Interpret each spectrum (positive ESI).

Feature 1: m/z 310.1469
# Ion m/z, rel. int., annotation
86.0024, 2, 
100.0215, 19, C4H6NS+
105.0001, 3, 
146.0271, 65, C5H8NO2S+
263.9277, 3, 
310.1462, 100, C16H24NO3S+ (precursor)
Ion C16H24NO3S+, likely [M+H]+ of C16H23NO3S; structure open. Likely class: Carboxylic acids and derivatives. RT 1.9 min.
Possible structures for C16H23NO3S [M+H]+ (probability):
CCC(C)(C)c1ccc(OCC2NC(C(=O)O)CS2)cc1, p=16%
Cc1ccc(C(C)(C)C)c(OCC2NC(C(=O)O)CS2)c1, p=4%
other, p=80%

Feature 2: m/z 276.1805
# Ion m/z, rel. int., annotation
84.0815, 4, 
90.9319, 3, 
101.8621, 4, 
120.0800, 3, 
129.1016, 5, 
138.0545, 4, C7H8NO2+
198.1489, 16, C11H20NO2+ loss of C2H6O3
216.1595, 100, C11H22NO3+ loss of C2H4O2
217.1623, 6, 
276.1805, 39, C13H26NO5+ (precursor)
Ion C13H26NO5+, likely [M+H]+ of C13H25NO5; structure open. RT 2.2 min.

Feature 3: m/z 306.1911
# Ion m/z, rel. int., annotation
62.0605, 8, C2H8NO+
70.0654, 9, C4H8N+
72.0445, 7, C3H6NO+
132.0659, 13, C5H10NO3+
210.1489, 30, C12H20NO2+ loss of C2H8O4
228.1593, 76, C12H22NO3+ loss of C2H6O3
246.1700, 94, C12H24NO4+ loss of C2H4O2
252.1598, 26, C14H22NO3+ loss of 3 H2O
270.1686, 12, 
288.1807, 12, C14H26NO5+ loss of H2O
306.1910, 100, C14H28NO6+ (precursor)
Ion C14H28NO6+, likely [M+H]+ of C14H27NO6; structure open. RT 2.3 min.

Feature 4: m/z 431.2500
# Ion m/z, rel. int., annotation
56.9376, 5, 
70.0655, 11, C4H8N+
72.0812, 14, C4H10N+
84.0445, 6, C4H6NO+
84.0814, 7, C5H10N+
86.0965, 100, C5H12N+
102.0127, 5, 
129.1364, 7, 
132.1022, 13, C6H14NO2+
143.1179, 44, C7H15N2O+
156.1915, 7, 
171.1136, 12, C8H15N2O2+
187.0717, 7, C7H11N2O4+
197.1285, 7, C10H17N2O2+
229.1180, 12, C10H17N2O4+
243.1348, 27, C11H19N2O4+
294.1161, 7, 
309.6681, 7, 
Ion C19H35N4O7+, likely [M+H]+ of C19H34N4O7; structure open. Likely class: Polypeptides. RT 2.6 min.

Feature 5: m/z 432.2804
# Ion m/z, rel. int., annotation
70.0653, 5, 
72.0812, 10, 
86.0965, 31, 
89.0597, 100, C4H9O2+
133.0858, 53, C6H13O3+
177.1121, 10, C8H17O4+
338.2848, 5, 
386.1281, 5, 
Ion formula C18H42NO10+; adduct and structure open. RT 2.6 min.

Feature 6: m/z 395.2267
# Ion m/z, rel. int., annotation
84.0808, 8, C5H10N+
86.0965, 7, C5H12N+
89.0542, 6, 
118.8450, 6, 
169.0582, 23, C5H10N2NaO3+
282.1426, 73, C11H21N3NaO4+
395.2270, 100, C17H32N4NaO5+ (precursor)
Ion C17H32N4NaO5+, likely [M+Na]+ of C17H32N4O5; structure open. RT 2.7 min.

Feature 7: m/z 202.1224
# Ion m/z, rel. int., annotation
70.0653, 2, C4H8N+
86.0963, 12, C5H12N+
109.9991, 2, 
119.0852, 2, C9H11+ loss of C4H5NO
145.1012, 2, C11H13+ loss of C2H3NO
155.9807, 2, 
159.1168, 8, C12H15+ loss of HNCO
174.0912, 30, C11H12NO+ loss of C2H4
202.1223, 100, C13H16NO+ (precursor)
Best ion formula, uncertain: C13H16NO+. RT 3.0 min.

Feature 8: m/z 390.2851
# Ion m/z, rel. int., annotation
86.0601, 24, C4H8NO+
104.0705, 100, C4H10NO2+
204.1592, 7, C10H22NO3+
276.1798, 5, C13H26NO5+
390.2859, 10, C20H40NO6+ (precursor)
Level 4: C20H40NO6+. RT 3.9 min.

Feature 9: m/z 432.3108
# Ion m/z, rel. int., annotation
76.0395, 100, C2H6NO2+
81.0700, 53, C6H9+
92.9648, 13, 
93.0705, 12, C7H9+
95.0856, 14, C7H11+
105.0701, 15, C8H9+
107.0853, 18, C8H11+
121.1012, 11, C9H13+
125.0962, 12, C8H13O+
133.1011, 23, C10H13+
135.1170, 22, C10H15+
147.1166, 46, C11H15+
158.0812, 19, C7H12NO3+
159.1169, 23, C12H15+
161.1320, 60, C12H17+
175.1476, 14, C13H19+
189.1637, 16, C14H21+
199.1496, 11, 
201.1639, 44, C15H21+
215.1799, 19, C16H23+
230.2095, 13, 
321.2569, 44, C24H33+
339.2679, 43, C24H35O+ loss of C2H7NO3
414.3007, 91, C26H40NO3+ loss of H2O
Ion formula C26H42NO4+; adduct and structure open. Likely class: Steroids and steroid derivatives. RT 4.6 min.

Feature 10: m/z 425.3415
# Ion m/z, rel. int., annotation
81.0701, 40, C6H9+
83.0857, 6, C6H11+
93.0700, 30, C7H9+
95.0855, 100, C7H11+
105.0699, 20, C8H9+
107.0855, 48, C8H11+
109.1012, 67, C8H13+
119.0855, 44, C9H11+
121.1013, 77, C9H13+
123.1167, 27, C9H15+
133.1013, 47, C10H13+
135.1171, 57, C10H15+
137.1323, 6, C10H17+
145.1012, 19, C11H13+
147.1168, 36, C11H15+
149.1325, 70, C11H17+
159.1171, 33, C12H15+
161.1326, 79, C12H17+
163.1479, 30, C12H19+
173.1328, 30, C13H17+
175.1113, 7, 
175.1484, 43, C13H19+
177.1640, 41, C13H21+
185.1325, 17, 
187.1488, 25, C14H19+
189.1637, 39, C14H21+
191.1793, 16, C14H23+
193.1229, 6, 
199.1479, 8, 
201.1635, 16, C15H21+
203.1797, 23, C15H23+
221.1536, 20, C14H21O2+
231.2114, 17, C17H27+
299.2372, 7, 
407.3279, 7, 
425.3420, 87, C29H45O2+ (precursor)
Level 3: related to the [M+H-H2O]+ ion of Beta-Boswellic acid, CC1CCC2(C)CCC3(C)C(=CCC4C5(C)CCC(O)C(C)(C(=O)O)C5CCC43C)C2C1C, with -CH2 (-14.0157 Da). 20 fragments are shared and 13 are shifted. That gives C29H45O2+. The formula is firmer than the structure. RT 6.3 min.

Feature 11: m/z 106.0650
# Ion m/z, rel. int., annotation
53.0393, 23, C4H5+ loss of C3H3N
57.9537, 14, 
72.9553, 15, 
79.0546, 36, C6H7+ loss of HCN
106.0654, 100, C7H8N+ (precursor)
Ion formula C7H8N+; adduct and structure open. RT 10.9 min.

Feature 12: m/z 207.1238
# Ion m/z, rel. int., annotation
58.0656, 54, C3H8N+
59.0609, 4, C2H7N2+
83.0606, 19, C4H7N2+
107.0602, 19, C6H7N2+
109.0767, 10, C6H9N2+ loss of C4H6N2O
115.9641, 66, 
123.0438, 22, 
123.0922, 13, C7H11N2+ loss of C3H4N2O
124.0870, 30, C6H10N3+ loss of C4H5NO
125.0716, 9, C6H9N2O+ loss of C4H6N2
125.0822, 4, C5H9N4+ loss of C5H6O
133.9750, 20, 
136.0870, 4, C7H10N3+ loss of C3H5NO
147.0919, 11, C9H11N2+ loss of CH4N2O
148.0868, 48, C8H10N3+ loss of C2H5NO
148.1128, 10, 
149.0602, 23, 
149.0714, 12, C8H9N2O+ loss of C2H6N2
149.0826, 9, C7H9N4+ loss of C3H6O
149.1081, 10, C9H13N2+ loss of CH2N2O
161.0964, 4, 
162.1030, 4, C9H12N3+ loss of CH3NO
164.0817, 4, C8H10N3O+ loss of C2H5N
164.1067, 4, 
164.1191, 16, C9H14N3+ loss of HNCO
165.1134, 70, C8H13N4+ loss of C2H2O
165.1380, 4, 
165.9912, 4, 
166.0974, 33, C8H12N3O+ loss of C2H3N
166.1348, 4, 
167.0824, 9, 
184.0018, 4, 
189.0891, 19, C10H11N3O+•
190.0972, 50, C10H12N3O+ loss of NH3
191.0933, 4, 
207.1242, 100, C10H15N4O+ (precursor)
Ion formula C10H15N4O+; adduct and structure open. RT 11.8 min.

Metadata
Source: Rattus
Mass spectrometer: Q Exactive
Preparation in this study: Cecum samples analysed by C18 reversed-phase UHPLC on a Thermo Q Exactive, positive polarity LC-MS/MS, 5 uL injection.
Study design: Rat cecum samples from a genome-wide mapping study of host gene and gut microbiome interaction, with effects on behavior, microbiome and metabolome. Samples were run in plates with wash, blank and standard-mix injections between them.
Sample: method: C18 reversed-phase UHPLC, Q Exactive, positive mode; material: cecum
Data set: SEED - Rat Cecum
Repository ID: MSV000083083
